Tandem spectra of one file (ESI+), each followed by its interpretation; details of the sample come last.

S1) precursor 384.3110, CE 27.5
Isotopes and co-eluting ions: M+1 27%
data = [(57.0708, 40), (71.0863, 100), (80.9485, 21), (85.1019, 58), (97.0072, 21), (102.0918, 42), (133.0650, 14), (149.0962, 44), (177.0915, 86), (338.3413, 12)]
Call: Tentative composition C22H42NO4+. Retention time: 3.9 min.
Peak formulas, by exact mass: 57.0708 C4H9+; 71.0863 C5H11+; 85.1019 C6H13+; 133.0650 C9H9O+; 149.0962 C10H13O+; 177.0915 C11H13O2+

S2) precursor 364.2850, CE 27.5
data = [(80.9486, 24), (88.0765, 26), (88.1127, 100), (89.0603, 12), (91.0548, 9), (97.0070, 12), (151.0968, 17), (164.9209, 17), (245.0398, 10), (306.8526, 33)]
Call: Ion formula C22H38NO3+; adduct and structure open. Retention time: 1.5 min.
Candidates for C22H34O3 [M+NH4]+, with the chance of each: 13% Ginkgolic acid, CCCCCCC=CCCCCCCCc1cccc(O)c1C(=O)O; 87% other
Peak formulas, by exact mass: 88.0765 C4H10NO+; 88.1127 C5H14N+; 91.0548 C7H7+

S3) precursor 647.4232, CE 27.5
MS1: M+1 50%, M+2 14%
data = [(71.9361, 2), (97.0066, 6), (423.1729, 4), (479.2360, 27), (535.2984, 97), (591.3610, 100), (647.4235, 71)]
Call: The ion is best explained as C30H63O14+. Retention time: 7.1 min.
Peak formulas, by exact mass: 423.1729 C14H31O14+; 479.2360 C18H39O14+; 535.2984 C22H47O14+; 591.3610 C26H55O14+ (loss of C4H8); 647.4235 C30H63O14+ (precursor)

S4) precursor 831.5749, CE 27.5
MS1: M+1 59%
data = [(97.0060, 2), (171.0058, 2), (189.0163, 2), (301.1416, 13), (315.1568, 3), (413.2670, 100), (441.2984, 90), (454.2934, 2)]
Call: Ion formula C50H80NaO8+; adduct and structure open. Class: Benzene and substituted derivatives. This ion alone may not settle the call. Retention time: 6.2 min.
Peak formulas, by exact mass: 301.1416 C16H22NaO4+; 413.2670 C24H38NaO4+; 441.2984 C26H42NaO4+

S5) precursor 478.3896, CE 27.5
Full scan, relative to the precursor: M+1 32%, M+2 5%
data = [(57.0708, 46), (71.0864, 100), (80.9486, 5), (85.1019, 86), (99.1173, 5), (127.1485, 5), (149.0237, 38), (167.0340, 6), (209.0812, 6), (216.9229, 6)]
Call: Ion formula C29H52NO4+; adduct and structure open. Class: Benzene and substituted derivatives. Retention time: 6.7 min.
Peak formulas, by exact mass: 57.0708 C4H9+; 71.0864 C5H11+; 85.1019 C6H13+; 99.1173 C7H15+; 127.1485 C9H19+; 149.0237 C8H5O3+; 167.0340 C8H7O4+; 209.0812 C11H13O4+

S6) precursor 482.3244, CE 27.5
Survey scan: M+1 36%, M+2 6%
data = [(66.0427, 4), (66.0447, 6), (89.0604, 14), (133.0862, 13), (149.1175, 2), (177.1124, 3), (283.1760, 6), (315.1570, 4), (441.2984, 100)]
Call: Ion formula C28H45NNaO4+; adduct and structure open. This ion alone may not settle the call. Retention time: 6.3 min.
Peak formulas, by exact mass: 315.1570 C17H24NaO4+; 441.2984 C26H42NaO4+ (loss of C2H3N)

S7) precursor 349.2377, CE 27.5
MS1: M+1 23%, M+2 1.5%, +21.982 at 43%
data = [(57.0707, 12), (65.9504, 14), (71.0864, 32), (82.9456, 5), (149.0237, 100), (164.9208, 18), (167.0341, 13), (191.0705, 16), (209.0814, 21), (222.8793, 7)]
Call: C21H33O4+; most likely C21H32O4 as [M+H]+. No structure assigned. Class: Benzene and substituted derivatives. Retention time: 4.1 min.
Peak formulas, by exact mass: 57.0707 C4H9+; 71.0864 C5H11+; 149.0237 C8H5O3+; 167.0341 C8H7O4+; 191.0705 C11H11O3+; 209.0814 C11H13O4+

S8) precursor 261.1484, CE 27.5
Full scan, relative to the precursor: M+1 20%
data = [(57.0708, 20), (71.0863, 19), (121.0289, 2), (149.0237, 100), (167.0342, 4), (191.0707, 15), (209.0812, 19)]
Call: Ion formula C16H21O3+; adduct and structure open. Class: Benzene and substituted derivatives. Retention time: 5.5 min.
Peak formulas, by exact mass: 57.0708 C4H9+; 71.0863 C5H11+; 149.0237 C8H5O3+; 191.0707 C11H11O3+ (loss of C5H10)

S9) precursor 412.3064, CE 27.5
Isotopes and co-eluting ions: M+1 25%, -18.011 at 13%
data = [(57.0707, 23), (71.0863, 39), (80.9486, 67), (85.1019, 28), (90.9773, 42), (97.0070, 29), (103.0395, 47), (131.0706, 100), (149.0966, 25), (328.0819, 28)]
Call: C23H42NO5+; most likely C23H38O5 as [M+NH4]+. No structure assigned. Retention time: 3.5 min.
Peak formulas, by exact mass: 57.0707 C4H9+; 71.0863 C5H11+; 85.1019 C6H13+; 103.0395 C4H7O3+; 131.0706 C6H11O3+; 149.0966 C10H13O+

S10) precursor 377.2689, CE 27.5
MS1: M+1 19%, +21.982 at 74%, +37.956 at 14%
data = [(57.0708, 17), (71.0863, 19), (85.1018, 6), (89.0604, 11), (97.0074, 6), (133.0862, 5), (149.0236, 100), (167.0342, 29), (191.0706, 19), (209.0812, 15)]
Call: Ion formula C23H37O4+; adduct and structure open. Class: Benzene and substituted derivatives. Retention time: 5.0 min.
Peak formulas, by exact mass: 57.0708 C4H9+; 71.0863 C5H11+; 85.1018 C6H13+; 149.0236 C8H5O3+; 167.0342 C8H7O4+; 191.0706 C11H11O3+; 209.0812 C11H13O4+

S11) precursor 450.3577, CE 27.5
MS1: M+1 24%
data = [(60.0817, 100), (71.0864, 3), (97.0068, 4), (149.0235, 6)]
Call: Ion formula C27H48NO4+; adduct and structure open. Retention time: 5.5 min.
Peak formulas, by exact mass: 60.0817 C3H10N+; 149.0235 C8H5O3+

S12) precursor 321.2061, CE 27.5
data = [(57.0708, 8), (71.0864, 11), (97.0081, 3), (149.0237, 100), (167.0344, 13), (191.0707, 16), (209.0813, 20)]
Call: C19H29O4+; most likely C19H28O4 as [M+H]+. No structure assigned. Class: Benzene and substituted derivatives. Retention time: 5.6 min.
Candidates for C19H28O4 [M+H]+, with the chance of each: 14% CCCCCCC(C)OC(=O)c1ccccc1C(=O)OCCC (in silico); 9% Phthalic acid, octyl propyl ester, CCCCCCCCOC(=O)c1ccccc1C(=O)OCCC; 6% 2-undecoxycarbonylbenzoic acid, CCCCCCCCCCCOC(=O)c1ccccc1C(=O)O; 3% 2-O-(2-ethylhexyl) 1-O-propyl benzene-1,2-dicarboxylate, CCCCC(CC)COC(=O)c1ccccc1C(=O)OCCC; 3% CCCCCC(CC)OC(=O)c1ccccc1C(=O)OCCC (in silico); 65% other
Peak formulas, by exact mass: 57.0708 C4H9+; 71.0864 C5H11+; 149.0237 C8H5O3+; 167.0344 C8H7O4+; 191.0707 C11H11O3+; 209.0813 C11H13O4+

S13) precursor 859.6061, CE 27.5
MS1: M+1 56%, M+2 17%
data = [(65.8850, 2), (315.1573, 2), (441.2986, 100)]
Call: Ion formula C52H84NaO8+; adduct and structure open. Class: Benzene and substituted derivatives. Retention time: 6.3 min.
Peak formulas, by exact mass: 441.2986 C26H42NaO4+

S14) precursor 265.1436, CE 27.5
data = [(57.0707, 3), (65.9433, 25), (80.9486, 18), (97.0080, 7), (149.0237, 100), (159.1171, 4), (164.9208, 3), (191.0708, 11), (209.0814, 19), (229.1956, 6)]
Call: C15H21O4+; most likely C15H20O4 as [M+H]+. No structure assigned. Class: Benzene and substituted derivatives. Retention time: 1.7 min.
Peak formulas, by exact mass: 149.0237 C8H5O3+; 191.0708 C11H11O3+ (loss of C4H10O); 209.0814 C11H13O4+ (loss of C4H8)

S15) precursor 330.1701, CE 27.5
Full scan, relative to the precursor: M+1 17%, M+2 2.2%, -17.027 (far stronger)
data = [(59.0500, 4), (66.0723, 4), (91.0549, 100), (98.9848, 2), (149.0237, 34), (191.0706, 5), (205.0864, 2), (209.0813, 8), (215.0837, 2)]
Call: Ion formula C19H24NO4+; adduct and structure open. Class: Benzene and substituted derivatives. Retention time: 1.6 min.
Peak formulas, by exact mass: 59.0500 C3H7O+; 91.0549 C7H7+; 149.0237 C8H5O3+; 191.0706 C11H11O3+; 209.0813 C11H13O4+

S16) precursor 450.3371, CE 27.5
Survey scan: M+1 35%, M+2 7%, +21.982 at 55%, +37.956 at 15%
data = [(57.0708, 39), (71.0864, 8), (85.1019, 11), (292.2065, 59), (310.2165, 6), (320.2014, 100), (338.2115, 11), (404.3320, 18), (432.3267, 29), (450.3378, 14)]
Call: Formula C30H43NO2 ([M+H]+), rings plus double bonds: 10. No structure assigned. Retention time: 6.5 min.
Peak formulas, by exact mass: 57.0708 C4H9+; 71.0864 C5H11+; 85.1019 C6H13+; 292.2065 C21H26N+; 310.2165 C21H28NO+; 320.2014 C22H26NO+; 338.2115 C22H28NO2+; 404.3320 C29H42N+ (loss of CH2O2); 432.3267 C30H42NO+ (loss of H2O); 450.3378 C30H44NO2+ (precursor)

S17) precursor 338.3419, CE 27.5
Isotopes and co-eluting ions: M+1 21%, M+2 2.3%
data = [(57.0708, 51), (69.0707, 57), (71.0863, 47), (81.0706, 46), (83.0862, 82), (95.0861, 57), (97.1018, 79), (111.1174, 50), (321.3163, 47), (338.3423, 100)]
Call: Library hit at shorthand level: FA 22:1 amide | C22H43NO | [M+H]+. Class: fatty acid amide. Retention time: 6.7 min.
Peak formulas, by exact mass: 57.0708 C4H9+; 69.0707 C5H9+; 71.0863 C5H11+; 81.0706 C6H9+; 83.0862 C6H11+; 95.0861 C7H11+; 97.1018 C7H13+; 111.1174 C8H15+; 321.3163 C22H41O+ (loss of NH3); 338.3423 C22H44NO+ (precursor)

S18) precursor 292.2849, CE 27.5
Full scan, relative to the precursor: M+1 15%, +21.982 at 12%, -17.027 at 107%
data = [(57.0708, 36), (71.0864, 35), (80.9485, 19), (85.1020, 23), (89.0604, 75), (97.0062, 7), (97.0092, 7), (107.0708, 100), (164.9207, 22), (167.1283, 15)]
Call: C16H38NO3+; most likely C16H34O3 as [M+NH4]+. No structure assigned. Class: Organooxygen compounds. Retention time: 3.4 min.
Candidates for C16H34O3 [M+NH4]+, with the chance of each: 48% 2-(2-dodecoxyethoxy)ethanol, CCCCCCCCCCCCOCCOCCO; 52% other
Peak formulas, by exact mass: 57.0708 C4H9+; 71.0864 C5H11+; 85.1020 C6H13+; 107.0708 C4H11O3+

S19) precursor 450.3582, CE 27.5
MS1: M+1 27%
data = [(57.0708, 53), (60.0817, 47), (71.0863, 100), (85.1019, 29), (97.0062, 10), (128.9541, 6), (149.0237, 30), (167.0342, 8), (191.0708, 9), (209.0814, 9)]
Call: Ion formula C27H48NO4+; adduct and structure open. Class: Benzene and substituted derivatives. Retention time: 5.9 min.
Peak formulas, by exact mass: 57.0708 C4H9+; 71.0863 C5H11+; 85.1019 C6H13+; 149.0237 C8H5O3+; 167.0342 C8H7O4+; 191.0708 C11H11O3+; 209.0814 C11H13O4+

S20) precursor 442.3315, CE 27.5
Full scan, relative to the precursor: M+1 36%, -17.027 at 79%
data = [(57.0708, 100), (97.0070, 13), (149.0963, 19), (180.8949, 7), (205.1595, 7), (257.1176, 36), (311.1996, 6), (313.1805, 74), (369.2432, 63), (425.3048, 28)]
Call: Ion formula C28H44NO3+; adduct and structure open. Retention time: 5.8 min.
Peak formulas, by exact mass: 57.0708 C4H9+; 149.0963 C10H13O+; 205.1595 C14H21O+; 257.1176 C16H17O3+; 313.1805 C20H25O3+; 369.2432 C24H33O3+ (loss of C4H11N); 425.3048 C28H41O3+ (loss of NH3)

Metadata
Organism or sample type: Homo sapiens
Instrument: Thermo Q Exactive Orbitrap
Preparation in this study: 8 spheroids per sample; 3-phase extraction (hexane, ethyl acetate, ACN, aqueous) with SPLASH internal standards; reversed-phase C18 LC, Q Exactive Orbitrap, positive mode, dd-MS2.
Strain: TERT-hWA
Material: Adipocyte spheroids
Treatment: adipogenic differentiation cocktail
Time: day 12
Method: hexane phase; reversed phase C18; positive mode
Extract: hexane phase
Dataset: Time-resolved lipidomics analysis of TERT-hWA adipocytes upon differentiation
